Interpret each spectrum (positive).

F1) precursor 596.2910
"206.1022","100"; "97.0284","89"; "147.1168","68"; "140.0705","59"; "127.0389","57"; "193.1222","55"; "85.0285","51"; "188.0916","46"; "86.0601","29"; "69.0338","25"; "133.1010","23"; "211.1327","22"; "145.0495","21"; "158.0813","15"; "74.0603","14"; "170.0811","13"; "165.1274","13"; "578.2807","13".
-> Tentative composition C26H46NO14+. Retention time: 3.8 min.
Peaks: m/z 578.2807 C26H44NO13+ (loss of H2O) | m/z 211.1327 C12H19O3+ | m/z 206.1022 C8H16NO5+ | m/z 193.1222 C12H17O2+ | m/z 188.0916 C8H14NO4+ | m/z 170.0811 C8H12NO3+ | m/z 165.1274 C11H17O+ | m/z 158.0813 C7H12NO3+ | m/z 147.1168 C11H15+ | m/z 145.0495 C6H9O4+ | m/z 140.0705 C7H10NO2+ | m/z 127.0389 C6H7O3+ | m/z 97.0284 C5H5O2+ | m/z 86.0601 C4H8NO+ | m/z 85.0285 C4H5O2+ | m/z 74.0603 C3H8NO+ | m/z 69.0338 C4H5O+

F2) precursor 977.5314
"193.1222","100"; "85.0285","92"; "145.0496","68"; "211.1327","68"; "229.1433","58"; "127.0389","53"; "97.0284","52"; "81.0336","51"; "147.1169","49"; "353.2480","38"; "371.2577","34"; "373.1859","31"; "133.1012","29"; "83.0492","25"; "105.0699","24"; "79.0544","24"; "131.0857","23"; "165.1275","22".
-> Ion formula C48H81O20+; adduct and structure open. Retention time: 3.9 min.
Peaks: m/z 373.1859 C18H29O8+ | m/z 371.2577 C24H35O3+ | m/z 353.2480 C24H33O2+ | m/z 229.1433 C12H21O4+ | m/z 211.1327 C12H19O3+ | m/z 193.1222 C12H17O2+ | m/z 165.1275 C11H17O+ | m/z 147.1169 C11H15+ | m/z 145.0496 C6H9O4+ | m/z 131.0857 C10H11+ | m/z 127.0389 C6H7O3+ | m/z 105.0699 C8H9+ | m/z 97.0284 C5H5O2+ | m/z 85.0285 C4H5O2+ | m/z 83.0492 C5H7O+ | m/z 81.0336 C5H5O+ | m/z 79.0544 C6H7+

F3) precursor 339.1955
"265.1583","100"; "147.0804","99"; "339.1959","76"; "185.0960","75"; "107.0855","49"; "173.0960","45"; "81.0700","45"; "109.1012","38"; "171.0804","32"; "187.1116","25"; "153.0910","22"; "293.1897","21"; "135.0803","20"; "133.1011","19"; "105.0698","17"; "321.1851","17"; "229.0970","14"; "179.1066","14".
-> Ion formula C22H27O3+; adduct and structure open. Retention time: 3.8 min.
Peaks: m/z 339.1959 C22H27O3+ precursor | m/z 321.1851 C22H25O2+ (loss of H2O) | m/z 293.1897 C21H25O+ (loss of CH2O2) | m/z 265.1583 C19H21O+ (loss of C3H6O2) | m/z 187.1116 C13H15O+ (loss of C9H12O2) | m/z 185.0960 C13H13O+ (loss of C9H14O2) | m/z 179.1066 C11H15O2+ (loss of C11H12O) | m/z 173.0960 C12H13O+ (loss of C10H14O2) | m/z 171.0804 C12H11O+ (loss of C10H16O2) | m/z 153.0910 C9H13O2+ (loss of C13H14O) | m/z 147.0804 C10H11O+ (loss of C12H16O2) | m/z 135.0803 C9H11O+ | m/z 109.1012 C8H13+ | m/z 107.0855 C8H11+ | m/z 105.0698 C8H9+ | m/z 81.0700 C6H9+

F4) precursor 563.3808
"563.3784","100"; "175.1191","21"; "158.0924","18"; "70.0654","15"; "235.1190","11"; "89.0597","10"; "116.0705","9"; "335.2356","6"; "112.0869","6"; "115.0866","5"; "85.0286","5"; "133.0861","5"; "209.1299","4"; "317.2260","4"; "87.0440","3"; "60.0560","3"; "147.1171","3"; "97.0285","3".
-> Tentative composition C30H51N4O6+. Another ion of the same compound would help confirm this. Retention time: 4.0 min.
Peaks: m/z 563.3784 C30H51N4O6+ precursor | m/z 235.1190 C11H15N4O2+ | m/z 175.1191 C6H15N4O2+ | m/z 158.0924 C6H12N3O2+ | m/z 147.1171 C11H15+ | m/z 116.0705 C5H10NO2+ | m/z 115.0866 C5H11N2O+ | m/z 112.0869 C5H10N3+ | m/z 97.0285 C5H5O2+ | m/z 87.0440 C4H7O2+ | m/z 85.0286 C4H5O2+ | m/z 70.0654 C4H8N+

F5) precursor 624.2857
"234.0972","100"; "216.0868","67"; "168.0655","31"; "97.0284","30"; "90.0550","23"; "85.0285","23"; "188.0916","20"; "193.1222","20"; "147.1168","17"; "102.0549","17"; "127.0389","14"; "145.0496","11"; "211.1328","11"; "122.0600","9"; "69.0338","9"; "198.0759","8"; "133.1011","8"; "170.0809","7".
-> Ion formula C27H46NO15+; adduct and structure open. Retention time: 4.0 min.
Peaks: m/z 234.0972 C9H16NO6+ | m/z 216.0868 C9H14NO5+ | m/z 211.1328 C12H19O3+ | m/z 198.0759 C9H12NO4+ | m/z 193.1222 C12H17O2+ | m/z 188.0916 C8H14NO4+ | m/z 170.0809 C8H12NO3+ | m/z 168.0655 C8H10NO3+ | m/z 147.1168 C11H15+ | m/z 145.0496 C6H9O4+ | m/z 127.0389 C6H7O3+ | m/z 122.0600 C7H8NO+ | m/z 102.0549 C4H8NO2+ | m/z 97.0284 C5H5O2+ | m/z 90.0550 C3H8NO2+ | m/z 85.0285 C4H5O2+ | m/z 69.0338 C4H5O+

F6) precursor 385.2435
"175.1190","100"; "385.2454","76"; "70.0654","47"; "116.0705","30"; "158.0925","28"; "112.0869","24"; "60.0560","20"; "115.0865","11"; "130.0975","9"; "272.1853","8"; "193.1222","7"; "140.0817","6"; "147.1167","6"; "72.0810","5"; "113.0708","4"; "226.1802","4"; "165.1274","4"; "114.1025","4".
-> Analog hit: FA 11:1 amide of arginine | [M+H]+ | delta +43.9898 | +CO2. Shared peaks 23, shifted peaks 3. Likely C18H32N4O5, observed as [M+H]+. Treat the relationship as a lead only. Retention time: 3.9 min.
Peaks: m/z 385.2454 C18H33N4O5+ precursor | m/z 193.1222 C12H17O2+ (loss of C6H16N4O3) | m/z 175.1190 C6H15N4O2+ | m/z 158.0925 C6H12N3O2+ | m/z 140.0817 C6H10N3O+ | m/z 130.0975 C5H12N3O+ | m/z 116.0705 C5H10NO2+ | m/z 115.0865 C5H11N2O+ | m/z 114.1025 C5H12N3+ | m/z 113.0708 C5H9N2O+ | m/z 112.0869 C5H10N3+ | m/z 72.0810 C4H10N+ | m/z 70.0654 C4H8N+

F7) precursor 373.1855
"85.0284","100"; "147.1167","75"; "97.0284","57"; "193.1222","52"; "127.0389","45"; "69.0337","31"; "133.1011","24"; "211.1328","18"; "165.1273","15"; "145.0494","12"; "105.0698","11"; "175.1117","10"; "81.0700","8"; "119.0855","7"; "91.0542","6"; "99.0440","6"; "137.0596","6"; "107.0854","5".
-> Ion formula C18H29O8+; adduct and structure open. Retention time: 3.8 min.
Peaks: m/z 211.1328 C12H19O3+ (loss of C6H10O5) | m/z 193.1222 C12H17O2+ (loss of C6H12O6) | m/z 175.1117 C12H15O+ (loss of C6H14O7) | m/z 165.1273 C11H17O+ | m/z 147.1167 C11H15+ | m/z 145.0494 C6H9O4+ | m/z 137.0596 C8H9O2+ | m/z 127.0389 C6H7O3+ | m/z 119.0855 C9H11+ | m/z 107.0854 C8H11+ | m/z 105.0698 C8H9+ | m/z 99.0440 C5H7O2+ | m/z 97.0284 C5H5O2+ | m/z 91.0542 C7H7+ | m/z 85.0284 C4H5O2+ | m/z 81.0700 C6H9+ | m/z 69.0337 C4H5O+

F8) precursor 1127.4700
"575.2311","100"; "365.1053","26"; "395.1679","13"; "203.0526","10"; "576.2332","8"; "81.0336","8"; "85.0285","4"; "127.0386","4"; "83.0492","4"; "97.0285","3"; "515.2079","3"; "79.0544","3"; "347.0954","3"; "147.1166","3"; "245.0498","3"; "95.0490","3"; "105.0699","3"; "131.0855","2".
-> No annotation. Retention time: 3.8 min.

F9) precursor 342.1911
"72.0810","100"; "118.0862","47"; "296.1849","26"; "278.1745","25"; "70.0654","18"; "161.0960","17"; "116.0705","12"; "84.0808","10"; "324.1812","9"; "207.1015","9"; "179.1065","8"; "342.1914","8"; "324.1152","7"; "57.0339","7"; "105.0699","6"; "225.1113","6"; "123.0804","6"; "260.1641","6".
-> Ion formula C17H28NO6+; adduct and structure open. Likely class: Carboxylic acids and derivatives. Retention time: 3.8 min.
Peaks: m/z 342.1914 C17H28NO6+ precursor | m/z 324.1812 C17H26NO5+ (loss of H2O) | m/z 296.1849 C16H26NO4+ (loss of CH2O2) | m/z 278.1745 C16H24NO3+ (loss of CH2O2 + H2O) | m/z 260.1641 C16H22NO2+ (loss of CH6O4) | m/z 225.1113 C12H17O4+ (loss of C5H11NO2) | m/z 207.1015 C12H15O3+ (loss of C5H13NO3) | m/z 179.1065 C11H15O2+ (loss of C6H13NO4) | m/z 161.0960 C11H13O+ (loss of C6H15NO5) | m/z 123.0804 C8H11O+ | m/z 118.0862 C5H12NO2+ | m/z 116.0705 C5H10NO2+ | m/z 105.0699 C8H9+ | m/z 84.0808 C5H10N+ | m/z 72.0810 C4H10N+ | m/z 70.0654 C4H8N+ | m/z 57.0339 C3H5O+

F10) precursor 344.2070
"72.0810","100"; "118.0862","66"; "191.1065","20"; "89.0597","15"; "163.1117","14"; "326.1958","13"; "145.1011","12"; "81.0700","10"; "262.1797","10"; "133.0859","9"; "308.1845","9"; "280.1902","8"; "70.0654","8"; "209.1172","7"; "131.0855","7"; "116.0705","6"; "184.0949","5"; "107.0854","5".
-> Likely formula C17H29NO6 ([M+H]+, ion C17H30NO6+). Likely class: Carboxylic acids and derivatives. Retention time: 3.8 min.
Peaks: m/z 326.1958 C17H28NO5+ (loss of H2O) | m/z 308.1845 C17H26NO4+ (loss of 2 H2O) | m/z 280.1902 C16H26NO3+ (loss of CH2O2 + H2O) | m/z 262.1797 C16H24NO2+ (loss of CH6O4) | m/z 209.1172 C12H17O3+ (loss of C5H13NO3) | m/z 163.1117 C11H15O+ (loss of C6H15NO5) | m/z 145.1011 C11H13+ (loss of C6H17NO6) | m/z 131.0855 C10H11+ | m/z 118.0862 C5H12NO2+ | m/z 116.0705 C5H10NO2+ | m/z 107.0854 C8H11+ | m/z 89.0597 C4H9O2+ | m/z 81.0700 C6H9+ | m/z 72.0810 C4H10N+ | m/z 70.0654 C4H8N+

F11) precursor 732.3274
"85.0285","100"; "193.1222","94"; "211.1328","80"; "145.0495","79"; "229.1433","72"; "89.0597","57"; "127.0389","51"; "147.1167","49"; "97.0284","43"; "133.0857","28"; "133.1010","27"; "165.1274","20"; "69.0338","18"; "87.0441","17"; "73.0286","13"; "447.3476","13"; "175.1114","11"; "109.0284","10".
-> Likely formula C30H50O19 ([M+NH4]+, ion C30H54NO19+). Retention time: 3.9 min.
Peaks: m/z 229.1433 C12H21O4+ | m/z 211.1328 C12H19O3+ | m/z 193.1222 C12H17O2+ | m/z 175.1114 C12H15O+ | m/z 165.1274 C11H17O+ | m/z 147.1167 C11H15+ | m/z 145.0495 C6H9O4+ | m/z 127.0389 C6H7O3+ | m/z 109.0284 C6H5O2+ | m/z 97.0284 C5H5O2+ | m/z 89.0597 C4H9O2+ | m/z 87.0441 C4H7O2+ | m/z 85.0285 C4H5O2+ | m/z 73.0286 C3H5O2+ | m/z 69.0338 C4H5O+

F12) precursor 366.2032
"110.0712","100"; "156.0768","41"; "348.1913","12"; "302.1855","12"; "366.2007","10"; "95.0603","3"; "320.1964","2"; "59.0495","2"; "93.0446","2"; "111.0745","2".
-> Likely formula C18H27N3O5 ([M+H]+, ion C18H28N3O5+). Likely class: Carboxylic acids and derivatives. Retention time: 3.8 min.
Peaks: m/z 366.2007 C18H28N3O5+ precursor | m/z 348.1913 C18H26N3O4+ (loss of H2O) | m/z 302.1855 C17H24N3O2+ (loss of CH2O2 + H2O) | m/z 156.0768 C6H10N3O2+ | m/z 110.0712 C5H8N3+

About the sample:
Sample origin: Homo sapiens
Instrument: Q Exactive
Study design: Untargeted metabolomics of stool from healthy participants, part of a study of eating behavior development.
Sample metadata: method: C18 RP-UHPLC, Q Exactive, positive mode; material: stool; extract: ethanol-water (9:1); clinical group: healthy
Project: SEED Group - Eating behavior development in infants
